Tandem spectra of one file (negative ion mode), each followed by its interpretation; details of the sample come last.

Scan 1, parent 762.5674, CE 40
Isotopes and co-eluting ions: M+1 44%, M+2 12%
Large [over 33%]: 255.234 [C16H31O2-]	267.234 [C17H31O2-]	480.310 [C23H47NO7P-] | Medium [8 to 33%]: 78.959 [O3P-]	152.997 [C3H6O5P-]	274.882	302.287 [C21H36N-]	477.070 | Small [up to 8%]: 101.952	129.914	480.089
Call: Likely formula C40H80NO7P ([M+HCOO]-, ion C41H81NO9P-). (p = 0.92). RT 890 s.

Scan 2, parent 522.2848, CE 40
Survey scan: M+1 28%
Large [over 33%]: 78.959 [O3P-]	152.996 [C3H6O5P-]	435.252 [C21H40O7P- loss of C3H5NO2] | Medium [8 to 33%]: 522.284 [C24H45NO9P- precursor] | Small [up to 8%]: 96.970 [H2O4P-]
Call: [M-H]- of LPS 18:1, C24H46NO9P. (p = 0.91). RT 890 s.

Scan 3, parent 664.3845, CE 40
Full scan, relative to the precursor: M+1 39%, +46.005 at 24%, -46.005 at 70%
Large [over 33%]: 78.959 [O3P-]	101.025 [C4H5O3-]	125.098 [C8H13O-]	127.041 [C6H7O3-]	201.114 [C10H17O4-]	255.234 [C16H31O2-]	302.299	590.347 [C29H53NO9P- loss of C3H6O2] | Medium [8 to 33%]: 59.014 [C2H3O2-]	83.050 [C5H7O-]	94.123	318.226	528.666
Call: The ion is C32H59NO11P-. Class: Glycerophospholipids. (p = 0.91). RT 893 s.

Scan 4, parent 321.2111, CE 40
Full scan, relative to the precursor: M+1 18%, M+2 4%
Large [over 33%]: 96.960 [HO4S-]	321.212 [C16H33O4S- precursor] | Small [up to 8%]: 76.970 [CHO2S-]	303.182
Call: Tentative composition C16H33O4S-. (p = 0.65). RT 893 s.
Chance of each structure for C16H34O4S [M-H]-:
Hexadecyl sulfate, CCCCCCCCCCCCCCCCOS(=O)(=O)O (0.09)
7-methylpentadecyl hydrogen sulfate, CCCCCCCCC(C)CCCCCCOS(=O)(=O)O (0.07)
2-hexyldecyl hydrogen sulfate, CCCCCCCCC(CCCCCC)COS(=O)(=O)O (0.07)
something else (0.77)

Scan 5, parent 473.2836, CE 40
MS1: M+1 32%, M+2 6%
Large [over 33%]: 473.283 [C28H42O4P- precursor] | Medium [8 to 33%]: 205.160 [C14H21O-]	457.252 [C27H38O4P- loss of CH4] | Small [up to 8%]: 78.959 [O3P-]	189.129 [C13H17O-]	267.116 [C14H20O3P-]
Call: Likely formula C28H43O4P ([M-H]-, ion C28H42O4P-). (p = 0.99). RT 894 s.
Chance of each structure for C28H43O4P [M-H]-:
bis(2,4-ditert-butylphenyl) hydrogen phosphate, CC(C)(C)c1ccc(OP(=O)(O)Oc2ccc(C(C)(C)C)cc2C(C)(C)C)c(C(C)(C)C)c1 (0.44)
bis(3,5-ditert-butyl-4-hydroxyphenyl)phosphinic acid, CC(C)(C)c1cc(P(=O)(O)c2cc(C(C)(C)C)c(O)c(C(C)(C)C)c2)cc(C(C)(C)C)c1O (0.11)
bis(3,5-ditert-butylphenyl) hydrogen phosphate, CC(C)(C)c1cc(OP(=O)(O)Oc2cc(C(C)(C)C)cc(C(C)(C)C)c2)cc(C(C)(C)C)c1 (0.04)
something else (0.41)

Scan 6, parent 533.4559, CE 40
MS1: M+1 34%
Large [over 33%]: 255.234 [C16H31O2-]	533.456 [C32H62NaO4- precursor]
Call: The ion is C32H62NaO4-. Another ion of the same compound would help confirm this. (p = 0.93). RT 895 s.

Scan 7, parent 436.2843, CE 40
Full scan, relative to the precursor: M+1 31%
Large [over 33%]: 78.959 [O3P-]	436.284 [C21H43NO6P- precursor] | Medium [8 to 33%]: 140.012 [C2H7NO4P-]	152.996 [C3H6O5P-]	196.039 [C5H11NO5P-]	239.238 [C16H31O-]
Call: The ion is C21H43NO6P-. (p = 1.00). RT 895 s.

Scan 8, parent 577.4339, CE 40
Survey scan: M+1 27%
Large [over 33%]: 255.234 [C16H31O2-]
Call: Level 4: C31H61O9-. RT 896 s.

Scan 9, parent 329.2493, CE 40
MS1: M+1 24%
Large [over 33%]: 285.259 [C21H33- loss of CO2]	329.249 [C22H33O2- precursor] | Medium [8 to 33%]: 59.014 [C2H3O2-] | Small [up to 8%]: 231.212 [C17H27- loss of C5H6O2]	302.291	311.239 [C22H31O- loss of H2O]
Call: The ion is C22H33O2-. May be an in-source fragment. (p = 1.00). RT 897 s.

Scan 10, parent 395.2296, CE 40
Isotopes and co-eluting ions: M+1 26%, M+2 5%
Large [over 33%]: 59.014 [C2H3O2-] | Medium [8 to 33%]: 335.209 [C16H31O7- loss of C2H4O2] | Small [up to 8%]: 150.989 [C3H3O7-]	303.182 [C15H27O6- loss of C3H8O3]
Call: Level 4: C18H35O9-. RT 899 s.

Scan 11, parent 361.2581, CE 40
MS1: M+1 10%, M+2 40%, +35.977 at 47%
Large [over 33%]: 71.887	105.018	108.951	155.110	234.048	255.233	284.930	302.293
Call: No annotation. RT 900 s.

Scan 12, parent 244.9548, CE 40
Large [over 33%]: 142.925 [C3BrN2-]	244.955 [C5H5BrF3N2O- precursor] | Small [up to 8%]: 143.925
Call: Best formula C5H6BrF3N2O as [M-H]-; not identified further. RT 902 s.

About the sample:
Sample origin: Mus musculus
Instrument: Thermo Q Exactive HF hybrid Orbitrap
Strain: FVB129 (wild-type control for FMR1)
Material: anterior cingulate cortex
Genotype: wild type
Run details: treatment: WT; chromatography: Reversed phase; Thermo Hypersil GOLD aQ (100 x 2.1mm,1.9um); sample source: Anterior Cingulate Cortex
Project: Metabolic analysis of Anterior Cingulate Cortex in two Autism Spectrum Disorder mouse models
